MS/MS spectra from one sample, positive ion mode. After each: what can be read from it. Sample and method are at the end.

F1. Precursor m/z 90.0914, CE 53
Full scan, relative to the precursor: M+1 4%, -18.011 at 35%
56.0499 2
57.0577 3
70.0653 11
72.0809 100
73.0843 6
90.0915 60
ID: The ion is C4H12NO+. Likely class: Organonitrogen compounds. Eluted at 21.8 min.
Peak assignments: 72.0809 = C4H10N+ (loss of H2O); 90.0915 = C4H12NO+ (precursor)

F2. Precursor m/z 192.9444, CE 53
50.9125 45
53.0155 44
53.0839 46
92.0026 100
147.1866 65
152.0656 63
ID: No annotation. Eluted at 21.5 min.

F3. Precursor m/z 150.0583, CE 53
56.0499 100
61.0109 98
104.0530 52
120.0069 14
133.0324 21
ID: Not annotated. Eluted at 22.5 min.

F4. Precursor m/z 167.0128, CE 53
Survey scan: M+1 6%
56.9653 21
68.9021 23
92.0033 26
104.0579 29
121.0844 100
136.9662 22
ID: Not annotated. Eluted at 21.7 min.

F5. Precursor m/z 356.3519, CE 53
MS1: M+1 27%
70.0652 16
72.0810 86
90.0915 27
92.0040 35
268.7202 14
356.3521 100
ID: C22H46NO2+; most likely C22H45NO2 as [M+H]+. No structure assigned. Likely class: Fatty Acyls. Eluted at 23.0 min.
Ranked candidates for C22H45NO2 [M+H]+: 2-(dimethylamino)ethyl octadecanoate, CCCCCCCCCCCCCCCCCC(=O)OCCN(C)C, p=0.21; not listed, p=0.79
Peak assignments: 70.0652 = C4H8N+; 72.0810 = C4H10N+; 90.0915 = C4H12NO+; 356.3521 = C22H46NO2+ (precursor)

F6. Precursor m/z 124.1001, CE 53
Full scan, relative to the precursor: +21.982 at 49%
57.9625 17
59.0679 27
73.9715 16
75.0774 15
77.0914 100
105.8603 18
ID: No confident match or formula. Eluted at 20.7 min.

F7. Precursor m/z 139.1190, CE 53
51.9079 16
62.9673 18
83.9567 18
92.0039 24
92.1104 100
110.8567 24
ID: Unknown. Eluted at 21.1 min.

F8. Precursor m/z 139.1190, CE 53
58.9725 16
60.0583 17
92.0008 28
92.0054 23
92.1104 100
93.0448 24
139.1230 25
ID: Not annotated. Eluted at 22.2 min.

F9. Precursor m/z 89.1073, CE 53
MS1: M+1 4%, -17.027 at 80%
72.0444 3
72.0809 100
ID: Best structure, with high confidence: Putrescine, NCCCCN (C4H12N2, [M+H]+). Likely class: Organonitrogen compounds. Eluted at 21.6 min.
Ranked candidates for C4H12N2 [M+H]+: Putrescine, NCCCCN, p=0.91; not listed, p=0.09
Peak assignments: 72.0809 = C4H10N+ (loss of NH3)

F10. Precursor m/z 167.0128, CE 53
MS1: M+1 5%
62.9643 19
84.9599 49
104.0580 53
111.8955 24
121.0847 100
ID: Not annotated. Eluted at 21.3 min.

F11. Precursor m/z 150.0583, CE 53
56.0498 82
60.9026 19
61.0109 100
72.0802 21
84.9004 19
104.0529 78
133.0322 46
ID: Not annotated. Eluted at 22.9 min.

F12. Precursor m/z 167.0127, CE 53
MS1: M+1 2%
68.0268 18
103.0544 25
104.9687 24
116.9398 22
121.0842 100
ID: No annotation. Eluted at 23.6 min.

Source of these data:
Mass spectrometer: Thermo Q Exactive Orbitrap
Sample: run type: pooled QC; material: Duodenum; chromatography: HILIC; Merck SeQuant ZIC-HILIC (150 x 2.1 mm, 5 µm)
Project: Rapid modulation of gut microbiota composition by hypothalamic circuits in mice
